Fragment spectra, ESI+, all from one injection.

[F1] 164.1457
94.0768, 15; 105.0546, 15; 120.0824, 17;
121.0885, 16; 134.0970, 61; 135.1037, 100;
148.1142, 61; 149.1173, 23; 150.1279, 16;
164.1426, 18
Likely formula C11H17N ([M+H]+, ion C11H18N+). Class: Pyridines and derivatives. (p = 0.96). It comes off at 9.7 min.

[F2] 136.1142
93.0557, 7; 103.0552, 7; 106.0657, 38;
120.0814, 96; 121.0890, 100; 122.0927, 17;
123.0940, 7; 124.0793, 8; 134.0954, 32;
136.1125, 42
Ion formula C9H14N+; adduct and structure open. Class: Pyridines and derivatives. (p = 1.00). It comes off at 9.8 min.

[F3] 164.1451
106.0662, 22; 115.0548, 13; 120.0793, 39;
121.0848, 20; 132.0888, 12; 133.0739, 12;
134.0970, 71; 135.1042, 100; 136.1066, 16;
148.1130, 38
Likely formula C11H17N ([M+H]+, ion C11H18N+). (p = 0.95). It comes off at 10.3 min.

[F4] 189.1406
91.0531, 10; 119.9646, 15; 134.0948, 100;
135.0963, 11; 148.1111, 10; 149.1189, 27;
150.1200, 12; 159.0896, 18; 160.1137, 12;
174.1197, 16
Ion formula C12H17N2+; adduct and structure open. (p = 0.99). It comes off at 10.3 min.

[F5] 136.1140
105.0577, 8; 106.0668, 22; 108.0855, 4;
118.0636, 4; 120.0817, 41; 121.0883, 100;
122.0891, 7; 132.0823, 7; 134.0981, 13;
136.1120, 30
Ion formula C9H14N+; adduct and structure open. Class: Pyridines and derivatives. (p = 1.00). It comes off at 10.4 min.

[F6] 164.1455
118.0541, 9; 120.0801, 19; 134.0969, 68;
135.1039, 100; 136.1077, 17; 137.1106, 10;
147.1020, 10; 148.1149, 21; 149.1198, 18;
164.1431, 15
Likely formula C11H17N ([M+H]+, ion C11H18N+). (p = 0.97). It comes off at 10.9 min.

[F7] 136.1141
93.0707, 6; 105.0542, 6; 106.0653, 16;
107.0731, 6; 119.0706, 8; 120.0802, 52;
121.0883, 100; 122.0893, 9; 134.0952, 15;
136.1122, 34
Ion formula C9H14N+; adduct and structure open. Class: Pyridines and derivatives. (p = 1.00). It comes off at 10.9 min.

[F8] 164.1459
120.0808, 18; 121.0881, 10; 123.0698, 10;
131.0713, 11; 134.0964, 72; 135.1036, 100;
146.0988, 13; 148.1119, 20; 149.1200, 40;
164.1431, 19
Likely formula C11H17N ([M+H]+, ion C11H18N+). (p = 0.96). It comes off at 11.4 min.

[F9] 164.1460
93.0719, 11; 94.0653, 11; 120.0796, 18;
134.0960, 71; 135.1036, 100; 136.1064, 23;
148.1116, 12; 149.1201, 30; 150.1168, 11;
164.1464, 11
Ion formula C11H18N+; adduct and structure open. (p = 0.99). It comes off at 11.4 min.

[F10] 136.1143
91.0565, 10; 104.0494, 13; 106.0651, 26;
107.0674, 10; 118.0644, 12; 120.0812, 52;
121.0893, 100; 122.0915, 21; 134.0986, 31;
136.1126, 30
Ion formula C9H14N+; adduct and structure open. Class: Pyridines and derivatives. (p = 1.00). It comes off at 11.5 min.

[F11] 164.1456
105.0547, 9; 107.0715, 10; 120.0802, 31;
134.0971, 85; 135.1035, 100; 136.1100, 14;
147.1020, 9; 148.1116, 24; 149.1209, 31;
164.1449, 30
Likely formula C11H17N ([M+H]+, ion C11H18N+). Class: Pyridines and derivatives. (p = 0.97). It comes off at 11.9 min.

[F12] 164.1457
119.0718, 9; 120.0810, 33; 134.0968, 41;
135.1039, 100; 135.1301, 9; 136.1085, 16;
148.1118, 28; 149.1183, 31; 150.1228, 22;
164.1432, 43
Likely formula C11H17N ([M+H]+, ion C11H18N+). (p = 0.97). It comes off at 12.5 min.

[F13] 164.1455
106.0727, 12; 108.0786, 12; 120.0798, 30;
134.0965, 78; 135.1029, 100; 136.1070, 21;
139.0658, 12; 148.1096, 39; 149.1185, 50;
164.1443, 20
Likely formula C11H17N ([M+H]+, ion C11H18N+). Class: Pyridines and derivatives. (p = 0.96). It comes off at 12.5 min.

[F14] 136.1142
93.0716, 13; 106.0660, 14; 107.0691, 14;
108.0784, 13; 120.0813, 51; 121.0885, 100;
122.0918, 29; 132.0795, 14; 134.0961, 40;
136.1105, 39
Ion formula C9H14N+; adduct and structure open. (p = 0.92). It comes off at 13.1 min.

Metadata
Sample origin: Acropora yongei
Mass spectrometer: maXis
Preparation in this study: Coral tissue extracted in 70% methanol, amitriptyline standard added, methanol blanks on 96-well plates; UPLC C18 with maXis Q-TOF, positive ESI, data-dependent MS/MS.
Material: coral tissue extract
Extract: 70% methanol
Method: C18 UPLC, positive ESI, maXis Q-TOF
Project: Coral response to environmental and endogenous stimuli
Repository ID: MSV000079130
